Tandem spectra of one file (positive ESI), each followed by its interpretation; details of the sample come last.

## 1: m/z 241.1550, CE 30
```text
    241.1549:1000 precursor
    196.0967:11 C10H14NO3+ (C2H7N lost)
    128.1066:9 C7H14NO+
    58.0655:8 C3H8N+
    125.0431:7
    84.0811:5 C5H10N+
```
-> The ion is C12H21N2O3+. Estimated probability 0.97. It comes off at 7.6 min.

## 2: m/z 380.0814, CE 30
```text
    380.0812:1000 precursor
    218.0283:909 C6H13NNaO2S2+
    168.0456:171
    184.0406:131 C6H11NNaO2S+
    200.0177:76 C6H11NNaOS2+
    316.0832:48 C11H19NNaO6S+ (CH4OS lost)
```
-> Likely formula C12H23NO7S2 ([M+Na]+, ion C12H23NNaO7S2+). Class: Organooxygen compounds. Estimated probability 0.99. It comes off at 7.6 min.
Possible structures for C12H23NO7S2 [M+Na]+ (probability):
  CS(=O)CCCCC(=NO)SC1OC(CO)C(O)C(O)C1O (0.47)
  not listed (0.53)

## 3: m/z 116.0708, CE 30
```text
    70.0653:1000 C4H8N+ (CH2O2 lost)
    116.0709:562 precursor
    56.0499:313 C3H6N+ (C2H4O2 lost)
    98.0601:307 C5H8NO+ (H2O lost)
    84.0444:128 C4H6NO+ (CH4O lost)
    99.0441:116 C5H7O2+ (NH3 lost)
    57.0576:112
    53.0390:56 C4H5+ (CH5NO2 lost)
    69.0335:45 C4H5O+ (CH5NO lost)
```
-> The ion is C5H10NO2+. Possibly formed in the source. Estimated probability 1.00. It comes off at 7.5 min.

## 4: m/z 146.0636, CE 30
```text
    146.0637:1000 precursor
    61.0110:648 C2H5S+ (C4H7NO lost)
    55.0547:630 C4H7+ (C2H5NOS lost)
    101.0423:599 C5H9S+ (CH3NO lost)
    82.0652:556 C5H8N+ (CH4OS lost)
    87.0264:457 C4H7S+ (C2H5NO lost)
    98.0606:389 C5H8NO+ (CH4S lost)
    65.0059:288 CH5OS+ (C5H7N lost)
    129.0372:193 C6H9OS+ (NH3 lost)
    81.0339:112 C5H5O+ (CH7NS lost)
```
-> The ion is C6H12NOS+. Estimated probability 1.00. It comes off at 7.6 min.

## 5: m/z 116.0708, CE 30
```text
    70.0653:1000 C4H8N+ (CH2O2 lost)
    116.0708:261 precursor
```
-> The ion is C5H10NO2+. Possibly formed in the source. Estimated probability 1.00. It comes off at 7.8 min.

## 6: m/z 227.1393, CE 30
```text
    84.0809:1000 C5H10N+
    227.1391:522 precursor
```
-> Likely formula C11H18N2O3 ([M+H]+, ion C11H19N2O3+). Class: Carboxylic acids and derivatives. Estimated probability 0.99. It comes off at 7.7 min.
Possible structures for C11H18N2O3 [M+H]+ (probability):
  1-(2-pyrrolidin-1-ylacetyl)pyrrolidine-2-carboxylic acid, O=C(O)C1CCCN1C(=O)CN1CCCC1 (0.08)
  1-(piperidine-2-carbonyl)pyrrolidine-2-carboxylic acid, O=C(O)C1CCCN1C(=O)C1CCCCN1 (0.04)
  CN1CCCC1C(=O)N1CCCC1C(=O)O (in silico) (0.03)
  not listed (0.85)

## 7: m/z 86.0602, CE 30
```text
    69.0337:1000 C4H5O+ (NH3 lost)
    86.0601:352 precursor
    68.0497:58 C4H6N+ (H2O lost)
```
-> The ion is C4H8NO+. Estimated probability 1.00. It comes off at 7.6 min.

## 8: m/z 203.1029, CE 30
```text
    74.0601:1000 C3H8NO+
    140.0708:269 C7H10NO2+ (CH5NO2 lost)
    84.0445:224 C4H6NO+
    186.0763:222 C8H12NO4+ (NH3 lost)
    185.0923:189
    130.0500:184 C5H8NO3+ (C3H7NO lost)
    203.1033:145 precursor
    102.0552:73 C4H8NO2+
    157.0970:65 C7H13N2O2+ (CH2O2 lost)
    56.0498:62 C3H6N+
```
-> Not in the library, but it fragments like Glutamylglycine (NC(CCC(=O)NCC(=O)O)C(=O)O) offset by -1.9793 = +CH2 -O. That gives C8H14N2O4 ([M+H]+). The formula is firmer than the structure. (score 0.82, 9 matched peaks). It comes off at 7.8 min.

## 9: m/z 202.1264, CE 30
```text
    202.1263:1000 precursor
    138.1279:397 C9H16N+ (CH4OS lost)
    93.0700:170 C7H9+
    65.0058:93
    121.1012:86 C9H13+ (CH7NOS lost)
    112.0371:74
    113.0210:70
    82.0653:59 C5H8N+
    96.0808:58 C6H10N+
    79.0544:49 C6H7+
```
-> Level 3: C10H19NOS | [M+H]+ | 9-methanesulfinylnonanenitrile or isomer | CS(=O)CCCCCCCCC#N. (Organosulfur compounds / Sulfoxides). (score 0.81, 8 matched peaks). It comes off at 7.5 min.

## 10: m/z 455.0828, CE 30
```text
    196.0463:1000
    132.0477:211 C5H10NOS+
    87.0263:104 C4H7S+
    128.0533:97 C6H10NS+
    130.0323:86 C5H8NOS+
    358.1012:57
    129.0608:53
```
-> Level 2: Glucoraphanin | C12H23NO10S3 | [M+NH4]+ | CS(=O)CCCCC(=NOS(=O)(=O)O)SC1OC(CO)C(O)C(O)C1O A positional isomer or stereoisomer could give the same spectrum. It comes off at 7.7 min.

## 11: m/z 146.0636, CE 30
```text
    146.0634:1000 precursor
    55.0546:840 C4H7+ (C2H5NOS lost)
    61.0111:641 C2H5S+ (C4H7NO lost)
    101.0420:609 C5H9S+ (CH3NO lost)
    98.0599:607 C5H8NO+ (CH4S lost)
    82.0652:576 C5H8N+ (CH4OS lost)
    87.0268:518 C4H7S+ (C2H5NO lost)
    87.0443:484
    86.0601:466 C4H8NO+ (C2H4S lost)
    65.0058:287 CH5OS+ (C5H7N lost)
```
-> The ion is C6H12NOS+. Estimated probability 0.93. It comes off at 7.6 min.

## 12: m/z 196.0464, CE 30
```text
    132.0479:1000 C5H10NOS+ (CH4OS lost)
    87.0265:275 C4H7S+
    71.9904:85 C2H2NS+
    61.0110:85 C2H5S+
    55.0546:76 C4H7+
    130.0322:62 C5H8NOS+ (CH6OS lost)
    128.0531:53 C6H10NS+ (H4O2S lost)
    85.0107:53 C4H5S+
    89.0421:49 C4H9S+
    102.0374:43 C4H8NS+ (C2H6O2S lost)
```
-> Likely formula C6H13NO2S2 ([M+H]+, ion C6H14NO2S2+). Estimated probability 0.97. It comes off at 7.6 min.

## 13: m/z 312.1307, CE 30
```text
    150.0776:1000 C6H8N5+
    312.1305:561 precursor
```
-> Likely formula C12H17N5O5 ([M+H]+, ion C12H18N5O5+). Estimated probability 0.94. It comes off at 7.5 min.
Possible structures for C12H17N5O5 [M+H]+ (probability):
  CNc1ncnc2c1ncn2C1OC(CO)C(O)C(O)C1O (0.15)
  not listed (0.85)

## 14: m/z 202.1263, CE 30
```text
    202.1263:1000 precursor
    138.1279:405 C9H16N+ (CH4OS lost)
    93.0701:173 C7H9+
    65.0058:92
    121.1014:81 C9H13+ (CH7NOS lost)
    82.0652:66 C5H8N+
    96.0809:65 C6H10N+
    79.0544:54 C6H7+
    113.0211:52
    112.0371:49
```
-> Level 3: C10H19NOS | [M+H]+ | 9-methanesulfinylnonanenitrile or isomer | CS(=O)CCCCCCCCC#N. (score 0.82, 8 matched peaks). It comes off at 7.5 min.

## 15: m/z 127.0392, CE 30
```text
    69.0337:1000 C4H5O+ (C2H2O2 lost)
    127.0390:208 precursor
    99.0441:138 C5H7O2+ (CO lost)
    109.0285:110 C6H5O2+ (H2O lost)
    97.0284:57 C5H5O2+ (CH2O lost)
    55.0183:55 C3H3O+ (C3H4O2 lost)
```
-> The ion is C6H7O3+. Estimated probability 1.00. It comes off at 7.5 min.

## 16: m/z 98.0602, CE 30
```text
    55.0546:1000 C4H7+ (HNCO lost)
    98.0602:431 precursor
    56.0135:358 C2H2NO+ (C3H6 lost)
    70.0653:92 C4H8N+ (CO lost)
    55.0183:83 C3H3O+ (C2H5N lost)
```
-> The ion is C5H8NO+. Possibly formed in the source. Estimated probability 1.00. It comes off at 7.5 min.

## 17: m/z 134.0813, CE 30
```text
    98.0603:1000 C5H8NO+ (2 H2O lost)
    88.0757:493 C4H10NO+ (CH2O2 lost)
    74.0239:424 C2H4NO2+ (C3H8O lost)
    70.0653:403 C4H8N+ (CH2O2 + H2O lost)
    116.0705:324 C5H10NO2+ (H2O lost)
    56.0498:104 C3H6N+ (C2H6O3 lost)
    55.0183:99 C3H3O+ (C2H9NO2 lost)
    134.0811:72 precursor
```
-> Likely formula C5H11NO3 ([M+H]+, ion C5H12NO3+). Estimated probability 0.99. It comes off at 7.8 min.
Possible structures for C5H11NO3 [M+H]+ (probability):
  2-amino-4-hydroxypentanoic acid, CC(O)CC(N)C(=O)O (0.48)
  CCC(O)C(N)C(=O)O (0.05)
  not listed (0.47)

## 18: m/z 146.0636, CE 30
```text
    146.0636:1000 precursor
    55.0546:893 C4H7+ (C2H5NOS lost)
    87.0264:642 C4H7S+ (C2H5NO lost)
    101.0420:639 C5H9S+ (CH3NO lost)
    82.0652:625 C5H8N+ (CH4OS lost)
    61.0110:592 C2H5S+ (C4H7NO lost)
    98.0602:461 C5H8NO+ (CH4S lost)
    65.0059:275 CH5OS+ (C5H7N lost)
    129.0369:258 C6H9OS+ (NH3 lost)
    75.0266:106 C3H7S+ (C3H5NO lost)
```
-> The ion is C6H12NOS+. Class: Sulfoxides. Estimated probability 1.00. It comes off at 7.7 min.

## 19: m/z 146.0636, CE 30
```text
    146.0635:1000 precursor
    61.0110:809 C2H5S+ (C4H7NO lost)
    55.0546:700 C4H7+ (C2H5NOS lost)
    82.0652:662 C5H8N+ (CH4OS lost)
    101.0421:584 C5H9S+ (CH3NO lost)
    98.0600:574 C5H8NO+ (CH4S lost)
    87.0263:526 C4H7S+ (C2H5NO lost)
    100.0757:370 C5H10NO+ (CH2S lost)
    65.0056:320 CH5OS+ (C5H7N lost)
    129.0368:302 C6H9OS+ (NH3 lost)
```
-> The ion is C6H12NOS+. Class: Sulfoxides. Estimated probability 1.00. It comes off at 7.8 min.

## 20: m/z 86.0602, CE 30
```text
    69.0336:1000 C4H5O+ (NH3 lost)
    86.0601:412 precursor
    68.0497:58 C4H6N+ (H2O lost)
```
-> The ion is C4H8NO+. Possibly formed in the source. Estimated probability 1.00. It comes off at 7.7 min.

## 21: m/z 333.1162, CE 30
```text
    333.1158:1000 precursor
    315.1049:27 C12H20NaO8+ (H2O lost)
    171.0626:7 C6H12NaO4+
```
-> The ion is C12H22NaO9+. Estimated probability 0.99. It comes off at 7.6 min.

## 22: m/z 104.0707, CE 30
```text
    87.0442:1000 C4H7O2+ (NH3 lost)
    86.0602:293 C4H8NO+ (H2O lost)
    58.0654:242 C3H8N+ (CH2O2 lost)
    69.0337:238 C4H5O+ (H2O + NH3 lost)
    104.0707:132 precursor
    62.9293:113
    60.0812:109 C3H10N+ (CO2 lost)
    56.0498:54 C3H6N+ (CH4O2 lost)
```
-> The ion is C4H10NO2+. Possibly formed in the source. Estimated probability 1.00. It comes off at 7.7 min.

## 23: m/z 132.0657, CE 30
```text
    72.0445:1000 C3H6NO+ (C2H4O2 lost)
    114.0551:388 C5H8NO2+ (H2O lost)
    132.0657:375 precursor
    84.0446:291 C4H6NO+ (CH4O2 lost)
    85.0286:268 C4H5O2+ (CH5NO lost)
    61.0109:213
    60.0448:162 C2H6NO+ (C3H4O2 lost)
    56.0500:144 C3H6N+ (C2H4O3 lost)
    86.0965:112
    86.0602:111 C4H8NO+ (CH2O2 lost)
```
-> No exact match. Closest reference: Glucosamine, NC1C(O)OC(CO)C(O)C1O ([M+H-H2O]+ 162.0761), shifted by -30.0106 (-CH2O). That gives C5H10NO3+. The formula is firmer than the structure. It comes off at 7.8 min.

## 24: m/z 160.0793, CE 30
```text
    96.0809:1000 C6H10N+ (CH4OS lost)
    160.0794:717 precursor
    69.0701:316 C5H9+ (C2H5NOS lost)
    67.0545:282 C5H7+ (C2H7NOS lost)
    95.0493:216 C6H7O+ (CH7NS lost)
    65.0058:180 CH5OS+ (C6H9N lost)
    115.0578:153 C6H11S+ (CH3NO lost)
    61.0110:125 C2H5S+ (C5H9NO lost)
    79.0544:111 C6H7+ (CH7NOS lost)
    142.9958:94
```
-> Likely formula C7H13NOS ([M+H]+, ion C7H14NOS+). Estimated probability 0.84. It comes off at 7.8 min.
Possible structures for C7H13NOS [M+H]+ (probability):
  6-methylsulfinylhexanenitrile, C[S+]([O-])CCCCCC#N (0.61)
  6-(methylthio)hexanenitrile oxide, CSCCCCCC#[N+][O-] (0.07)
  not listed (0.32)

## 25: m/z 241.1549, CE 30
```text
    241.1548:1000 precursor
    196.0973:11 C10H14NO3+ (C2H7N lost)
    58.0654:11 C3H8N+
    128.1070:9 C7H14NO+
    125.0429:8
    84.0811:7 C5H10N+
    124.0395:6 C6H6NO2+
```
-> Ion formula probably C12H21N2O3+. Estimated probability 0.57. It comes off at 7.6 min.

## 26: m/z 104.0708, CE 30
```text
    87.0442:1000 C4H7O2+ (NH3 lost)
    86.0602:287 C4H8NO+ (H2O lost)
    69.0337:257 C4H5O+ (H2O + NH3 lost)
    104.0709:67 precursor
```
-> The ion is C4H10NO2+. Estimated probability 1.00. It comes off at 7.6 min.

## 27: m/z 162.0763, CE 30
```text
    84.0446:1000 C4H6NO+ (C2H6O3 lost)
    116.0708:868 C5H10NO2+ (CH2O2 lost)
    130.0500:473 C5H8NO3+ (CH4O lost)
    162.0765:214 precursor
    145.0497:149 C6H9O4+ (NH3 lost)
    56.0498:92 C3H6N+
```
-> [M+H]+ of Glutamic acid gamma methyl ester (C6H11NO4); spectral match. C(=O)(O)C(N)CCC(=O)OC Stereochemistry is not determined. It comes off at 7.5 min.

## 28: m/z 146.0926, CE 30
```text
    146.0926:1000 precursor
    87.0442:589 C4H7O2+ from *CCCC(=O)O
    86.0602:409 C4H8NO+ (CH4N2O lost)
    104.0708:184 C4H10NO2+ (CH2N2 lost)
    60.0560:160
    128.0819:127 C5H10N3O+ (H2O lost)
    111.0554:74 C5H7N2O+ (H2O + NH3 lost)
    72.0809:57
    129.0659:45 C5H9N2O2+ (NH3 lost)
    55.0545:32
```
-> [M+H]+, C5H11N3O2, NC(N)=NCCCC(=O)O, 4-guanidinobutanoic acid [level 2]. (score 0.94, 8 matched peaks). It comes off at 7.5 min.

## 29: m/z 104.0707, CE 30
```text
    87.0442:1000 C4H7O2+ (NH3 lost)
    86.0602:284 C4H8NO+ (H2O lost)
    69.0337:232 C4H5O+ (H2O + NH3 lost)
    104.0708:62 precursor
    58.0656:51 C3H8N+ (CH2O2 lost)
```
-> The ion is C4H10NO2+. Possibly formed in the source. Estimated probability 1.00. It comes off at 7.7 min.

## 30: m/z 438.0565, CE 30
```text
    196.0463:1000
    132.0479:441 C5H10NOS+
    87.0264:204 C4H7S+
    128.0530:147 C6H10NS+
    130.0322:104 C5H8NOS+
    129.0606:58
    98.0602:43 C5H8NO+
```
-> Putatively Glucoraphanin (C12H23NO10S3, [M+H]+): CS(=O)CCCCC(=NOS(=O)(=O)O)SC1OC(CO)C(O)C(O)C1O No standard was run, so an isomer is possible. (Organic oxygen compounds / Organooxygen compounds). It comes off at 7.6 min.

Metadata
Organism: Arabidopsis thaliana
Mass spectrometer: Thermo Q Exactive HF hybrid Orbitrap
Sample: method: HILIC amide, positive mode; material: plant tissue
Project: Arabidopsis Nit1 knockout metabolomics
Accession: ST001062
